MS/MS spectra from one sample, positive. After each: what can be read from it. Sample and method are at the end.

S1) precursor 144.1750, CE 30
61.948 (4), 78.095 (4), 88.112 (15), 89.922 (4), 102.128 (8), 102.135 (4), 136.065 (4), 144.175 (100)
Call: Likely formula C9H21N ([M+H]+, ion C9H22N+). Class: Organonitrogen compounds. Observed at 2.4 min.
Candidates, with the chance of each: Tripropylamine, CCCN(CCC)CCC as [M+H]+: 0.28 | butan-2-yl-dimethyl-propan-2-ylazanium, CCC(C)[N+](C)(C)C(C)C as [M]+: 0.03 | not listed: 0.69

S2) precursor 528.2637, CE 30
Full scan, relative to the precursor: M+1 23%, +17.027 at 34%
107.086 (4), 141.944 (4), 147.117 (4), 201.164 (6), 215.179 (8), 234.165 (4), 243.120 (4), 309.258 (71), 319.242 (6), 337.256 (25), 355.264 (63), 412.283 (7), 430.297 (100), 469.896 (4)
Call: Main product ions: 430.297 C26H40NO4+, 355.264 C24H35O2+, 319.242 C24H31+, 309.258 C23H33+, 215.179 C16H23+, 201.164 C15H21+. Likely formula C26H41NO8S ([M+H]+, ion C26H42NO8S+). Class: Steroids and steroid derivatives. Observed at 6.1 min.
Candidates for C26H41NO8S [M+H]+, with the chance of each: CC(CCC(=O)NCC(=O)O)C1CCC2C3CCC4CC(OS(=O)(=O)O)CCC4(C)C3CC(=O)C12C (in silico): 0.22 | not listed: 0.78

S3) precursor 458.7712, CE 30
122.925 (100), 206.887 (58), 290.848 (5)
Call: No confident match or formula. Observed at 7.1 min.

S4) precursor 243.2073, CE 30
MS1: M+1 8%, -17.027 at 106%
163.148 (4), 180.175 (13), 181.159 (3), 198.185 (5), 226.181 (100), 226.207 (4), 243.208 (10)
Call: Fragments: 226.181 C13H24NO2+, 180.175 C12H22N+. Likely formula C13H26N2O2 ([M+H]+, ion C13H27N2O2+). Class: Fatty Acyls. Observed at 1.5 min.
Candidates for C13H26N2O2 [M+H]+, with the chance of each: tridecanediamide, NC(=O)CCCCCCCCCCCC(N)=O: 0.39 | not listed: 0.61

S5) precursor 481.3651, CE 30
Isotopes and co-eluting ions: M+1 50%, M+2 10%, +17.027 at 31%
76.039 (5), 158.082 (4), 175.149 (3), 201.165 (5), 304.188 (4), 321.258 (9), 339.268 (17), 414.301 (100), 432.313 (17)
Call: Peaks explained: 432.313 C26H42NO4+, 414.301 C26H40NO3+, 339.268 C24H35O+. Likely formula C27H45NO5 ([M+NH4]+, ion C27H49N2O5+). Class: Steroids and steroid derivatives. Observed at 4.9 min.
Candidates for C27H45NO5 [M+NH4]+, with the chance of each: COC1CCC2(C)C(C1)CC(O)C1C2CCC2(C)C(C(C)CCC(=O)NCC(=O)O)CCC12: 0.30 | COC1CC2CC(O)CCC2(C)C2CCC3(C)C(C(C)CCC(=O)NCC(=O)O)CCC3C12: 0.21 | not listed: 0.49

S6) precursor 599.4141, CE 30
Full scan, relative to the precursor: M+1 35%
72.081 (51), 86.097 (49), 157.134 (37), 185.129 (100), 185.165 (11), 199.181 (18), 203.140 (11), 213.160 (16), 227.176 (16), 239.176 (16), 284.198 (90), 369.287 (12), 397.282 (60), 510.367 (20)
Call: Fragment formulas: 397.282 C20H37N4O4+, 284.198 C14H26N3O3+, 185.129 C9H17N2O2+, 72.081 C4H10N+. Likely formula C29H54N6O7 ([M+H]+, ion C29H55N6O7+). Observed at 6.2 min.

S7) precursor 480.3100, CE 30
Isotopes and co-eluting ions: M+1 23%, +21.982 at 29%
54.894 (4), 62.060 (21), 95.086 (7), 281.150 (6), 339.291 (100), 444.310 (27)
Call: Fragments: 339.291 C21H39O3+, 95.086 C7H11+, 62.060 C2H8NO+. Fragments are those of a lysophosphatidylethanolamine. Mass fits LPE 18:1, C23H46NO7P, as [M+H]+. Double-bond position and branching are not determined. Observed at 5.8 min.

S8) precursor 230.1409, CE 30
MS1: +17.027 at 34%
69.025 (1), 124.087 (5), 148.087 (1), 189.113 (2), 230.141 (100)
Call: Assigned ions: 189.113 C10H13N4+, 148.087 C8H10N3+, 124.087 C6H10N3+. Ion formula C12H16N5+; adduct and structure open. Observed at 4.5 min.

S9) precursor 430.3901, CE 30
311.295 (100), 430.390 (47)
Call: Ion formula C25H52NO4+; adduct and structure open. Class: Fatty Acyls. Observed at 2.5 min.
Candidates for C25H52NO4 [M]+, with the chance of each: bis(2-hydroxyethyl)-methyl-(2-octadecanoyloxyethyl)azanium, CCCCCCCCCCCCCCCCCC(=O)OCC[N+](C)(CCO)CCO: 0.36 | not listed: 0.64

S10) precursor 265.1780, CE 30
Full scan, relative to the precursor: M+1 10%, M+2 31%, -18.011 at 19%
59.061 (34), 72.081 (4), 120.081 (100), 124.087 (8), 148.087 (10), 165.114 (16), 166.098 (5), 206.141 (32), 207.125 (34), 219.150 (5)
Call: Ion formula C12H21N6O+; adduct and structure open. This ion alone may not settle the call. Observed at 6.2 min.

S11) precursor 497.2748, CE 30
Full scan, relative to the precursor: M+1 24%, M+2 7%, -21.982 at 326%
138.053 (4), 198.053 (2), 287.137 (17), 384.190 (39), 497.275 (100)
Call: Fragments: 384.190 C19H27N3NaO4+, 287.137 C14H20N2NaO3+, 198.053 C10H9NNaO2+, 138.053 C5H9NNaO2+. Likely formula C25H38N4O5 ([M+Na]+, ion C25H38N4NaO5+). Class: Polypeptides. Observed at 5.8 min.
Candidates for C25H38N4O5 [M+Na]+, with the chance of each: CC(C)CC(NC(=O)C1CCCN1C(=O)C(Cc1ccccc1)NC(=O)C(N)C(C)C)C(=O)O (in silico): 0.09 | CCC(C)C(NC(=O)C1CCCN1C(=O)C(Cc1ccccc1)NC(=O)C(N)C(C)C)C(=O)O (in silico): 0.06 | not listed: 0.85

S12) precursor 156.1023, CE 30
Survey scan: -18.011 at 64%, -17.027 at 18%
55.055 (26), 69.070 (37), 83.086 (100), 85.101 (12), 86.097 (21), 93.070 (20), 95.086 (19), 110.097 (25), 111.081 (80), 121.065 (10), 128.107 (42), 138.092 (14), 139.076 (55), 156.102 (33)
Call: Fragment formulas: 139.076 C8H11O2+, 128.107 C7H14NO+, 111.081 C7H11O+, 83.086 C6H11+. Ion formula C8H14NO2+; adduct and structure open. Observed at 1.8 min.

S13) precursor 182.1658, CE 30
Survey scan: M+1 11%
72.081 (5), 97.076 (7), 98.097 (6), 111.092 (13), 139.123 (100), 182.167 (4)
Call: Peaks explained: 139.123 C8H15N2+, 111.092 C6H11N2+, 98.097 C6H12N+, 97.076 C5H9N2+. Likely formula C10H19N3 ([M+H]+, ion C10H20N3+). Observed at 8.0 min.

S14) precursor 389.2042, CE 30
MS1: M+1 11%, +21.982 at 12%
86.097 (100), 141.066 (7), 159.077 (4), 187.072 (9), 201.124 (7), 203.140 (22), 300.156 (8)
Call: Fragment formulas: 300.156 C13H22N3O5+, 203.140 C9H19N2O3+, 187.072 C7H11N2O4+, 86.097 C5H12N+. Likely formula C16H28N4O7 ([M+H]+, ion C16H29N4O7+). Class: Polypeptides. Observed at 8.3 min.

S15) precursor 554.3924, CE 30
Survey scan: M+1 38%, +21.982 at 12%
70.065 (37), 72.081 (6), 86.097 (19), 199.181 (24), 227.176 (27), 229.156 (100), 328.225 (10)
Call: Peaks explained: 229.156 C11H21N2O3+, 70.065 C4H8N+. Likely formula C28H51N5O6 ([M+H]+, ion C28H52N5O6+). Class: Polypeptides. Observed at 5.9 min.

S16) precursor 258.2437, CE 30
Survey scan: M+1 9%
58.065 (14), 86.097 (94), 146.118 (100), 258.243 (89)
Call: Fragment formulas: 146.118 C7H16NO2+, 86.097 C5H12N+. Likely formula C15H31NO2 ([M+H]+, ion C15H32NO2+). Observed at 2.0 min.

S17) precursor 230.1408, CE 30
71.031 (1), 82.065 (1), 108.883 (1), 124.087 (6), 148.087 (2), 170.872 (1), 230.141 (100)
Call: Fragment formulas: 148.087 C8H10N3+, 124.087 C6H10N3+. Ion formula C12H16N5+; adduct and structure open. Class: Diazines. Observed at 1.9 min.

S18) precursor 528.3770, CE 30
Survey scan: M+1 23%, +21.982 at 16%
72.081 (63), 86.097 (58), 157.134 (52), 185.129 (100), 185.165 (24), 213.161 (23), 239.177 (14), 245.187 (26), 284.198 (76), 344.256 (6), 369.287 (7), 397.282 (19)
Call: Fragment formulas: 284.198 C14H26N3O3+, 185.129 C9H17N2O2+. Likely formula C26H49N5O6 ([M+H]+, ion C26H50N5O6+). Class: Carboxylic acids and derivatives. Observed at 5.9 min.

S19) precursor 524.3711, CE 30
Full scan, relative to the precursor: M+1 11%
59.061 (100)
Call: Ion formula C28H50N3O6+; adduct and structure open. This ion alone may not settle the call. Observed at 6.4 min.

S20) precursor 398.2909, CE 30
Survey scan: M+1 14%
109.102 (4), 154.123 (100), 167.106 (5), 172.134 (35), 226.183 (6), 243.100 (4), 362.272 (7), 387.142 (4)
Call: Peaks explained: 172.134 C9H18NO2+, 154.123 C9H16NO+. Likely formula C22H39NO5 ([M+H]+, ion C22H40NO5+). Class: Fatty Acyls. Observed at 1.5 min.
Candidates for C22H39NO5 [M+H]+, with the chance of each: O=C(O)CCCCCCCCCCCC(=O)NCC1(CC(=O)O)CCCCC1 (in silico): 0.10 | not listed: 0.90

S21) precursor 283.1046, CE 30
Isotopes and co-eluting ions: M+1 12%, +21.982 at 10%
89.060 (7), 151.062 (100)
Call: Main product ions: 151.062 C6H7N4O+, 89.060 C4H9O2+. Likely formula C11H14N4O5 ([M+H]+, ion C11H15N4O5+). Observed at 4.5 min.
Candidates for C11H14N4O5 [M+H]+, with the chance of each: 6-O-methylinosine, COc1ncnc2c1ncn2C1OC(CO)C(O)C1O: 0.07 | 1-Methylinosine, Cn1cnc2c(ncn2C2OC(CO)C(O)C2O)c1=O: 0.06 | not listed: 0.87

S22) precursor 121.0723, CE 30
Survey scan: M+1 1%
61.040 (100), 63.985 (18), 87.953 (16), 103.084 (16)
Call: Ion formula C2H9N4O2+; adduct and structure open. Observed at 3.0 min.

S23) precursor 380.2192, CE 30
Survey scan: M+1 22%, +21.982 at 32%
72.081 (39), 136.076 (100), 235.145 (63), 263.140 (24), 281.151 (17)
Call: Peaks explained: 235.145 C13H19N2O2+, 136.076 C8H10NO+, 72.081 C4H10N+. Ion formula C19H30N3O5+; adduct and structure open. Observed at 7.0 min.

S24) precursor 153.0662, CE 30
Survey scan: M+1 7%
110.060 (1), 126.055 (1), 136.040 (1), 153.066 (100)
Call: Fragment formulas: 136.040 C7H6NO2+, 126.055 C6H8NO2+, 110.060 C6H8NO+. Likely formula C7H8N2O2 ([M+H]+, ion C7H9N2O2+). Class: Pyridines and derivatives. Observed at 2.3 min.
Candidates, with the chance of each: N1-Methyl-2-pyridone-5-carboxamide, Cn1cc(C(N)=O)ccc1=O as [M+H]+: 0.48 | 5-hydroxy-1-methylpyridin-1-ium-3-carboxamide, C[n+]1cc(O)cc(C(N)=O)c1 as [M]+: 0.05 | not listed: 0.47

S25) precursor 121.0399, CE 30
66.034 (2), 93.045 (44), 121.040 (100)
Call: Fragment formulas: 93.045 C5H5N2+, 66.034 C4H4N+. Ion formula C6H5N2O+; adduct and structure open. Observed at 1.9 min.
Candidates for C6H4N2O [M+H]+, with the chance of each: 2-formylpyrrole-1-carbonitrile, N#Cn1cccc1C=O: 0.04 | pyrrolo[1,2-a]imidazol-5-one, O=C1C=Cc2nccn21: 0.04 | 5-formyl-1H-pyrrole-2-carbonitrile, N#Cc1ccc(C=O)[nH]1: 0.04 | not listed: 0.88

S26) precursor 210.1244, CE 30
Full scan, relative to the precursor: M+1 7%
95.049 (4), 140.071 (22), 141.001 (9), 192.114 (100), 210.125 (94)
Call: Main product ions: 192.114 C10H14N3O+, 140.071 C7H10NO2+. Ion formula C10H16N3O2+; adduct and structure open. Observed at 5.8 min.

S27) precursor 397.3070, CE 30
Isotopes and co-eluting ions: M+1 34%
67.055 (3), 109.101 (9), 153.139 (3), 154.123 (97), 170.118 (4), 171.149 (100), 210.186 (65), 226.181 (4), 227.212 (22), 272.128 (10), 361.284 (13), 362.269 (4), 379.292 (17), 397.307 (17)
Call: Main product ions: 171.149 C9H19N2O+, 154.123 C9H16NO+. Ion formula C22H41N2O4+; adduct and structure open. Observed at 1.6 min.

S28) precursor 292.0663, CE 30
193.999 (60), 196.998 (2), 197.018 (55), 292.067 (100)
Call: Not annotated. Observed at 5.1 min.

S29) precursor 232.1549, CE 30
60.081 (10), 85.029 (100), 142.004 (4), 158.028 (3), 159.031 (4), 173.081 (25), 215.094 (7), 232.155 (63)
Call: Main product ions: 173.081 C8H13O4+, 85.029 C4H5O2+, 60.081 C3H10N+. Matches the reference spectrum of CAR 4:0: C11H22NO4, ion [M]+. Belongs to acylcarnitine. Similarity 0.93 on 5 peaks. Observed at 5.9 min.

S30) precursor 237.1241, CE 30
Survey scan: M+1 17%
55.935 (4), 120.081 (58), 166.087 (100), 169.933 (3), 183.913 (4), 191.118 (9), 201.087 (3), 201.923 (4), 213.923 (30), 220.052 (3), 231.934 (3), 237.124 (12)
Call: Fragments: 191.118 C11H15N2O+, 166.087 C9H12NO2+, 120.081 C8H10N+. Likely formula C12H16N2O3 ([M+H]+, ion C12H17N2O3+). Class: Carboxylic acids and derivatives. Observed at 7.6 min.
Candidates for C12H16N2O3 [M+H]+, with the chance of each: Ala-phe, CC(N)C(=O)NC(Cc1ccccc1)C(=O)O: 0.33 | beta-Ala-Phe, NCCC(=O)NC(Cc1ccccc1)C(=O)O: 0.04 | not listed: 0.63

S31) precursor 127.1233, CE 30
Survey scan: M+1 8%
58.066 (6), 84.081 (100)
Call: Ion formula C7H15N2+; adduct and structure open. Observed at 5.9 min.

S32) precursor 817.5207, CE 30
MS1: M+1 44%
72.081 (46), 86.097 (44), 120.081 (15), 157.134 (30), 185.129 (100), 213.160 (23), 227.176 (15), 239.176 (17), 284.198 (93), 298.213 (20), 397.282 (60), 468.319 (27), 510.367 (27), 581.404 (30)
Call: Peaks explained: 284.198 C14H26N3O3+, 185.129 C9H17N2O2+, 86.097 C5H12N+, 72.081 C4H10N+. Likely formula C41H68N8O9 ([M+H]+, ion C41H69N8O9+). Class: Polypeptides. Observed at 6.1 min.

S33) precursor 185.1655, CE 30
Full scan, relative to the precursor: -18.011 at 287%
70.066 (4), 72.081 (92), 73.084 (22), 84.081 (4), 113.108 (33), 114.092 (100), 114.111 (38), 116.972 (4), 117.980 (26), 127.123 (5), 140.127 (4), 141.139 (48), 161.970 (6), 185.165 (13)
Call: Ion formula C10H21N2O+; adduct and structure open. Observed at 8.1 min.

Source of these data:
Species: Homo sapiens
Acquired on: Thermo Q Exactive Plus Orbitrap
Study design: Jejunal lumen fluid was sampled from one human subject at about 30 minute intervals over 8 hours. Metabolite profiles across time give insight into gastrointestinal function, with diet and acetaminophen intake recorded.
Sample metadata: method: HILIC, positive mode; time: time point 19; material: jejunum lumen supernatant; factor: Time point 19
Dataset: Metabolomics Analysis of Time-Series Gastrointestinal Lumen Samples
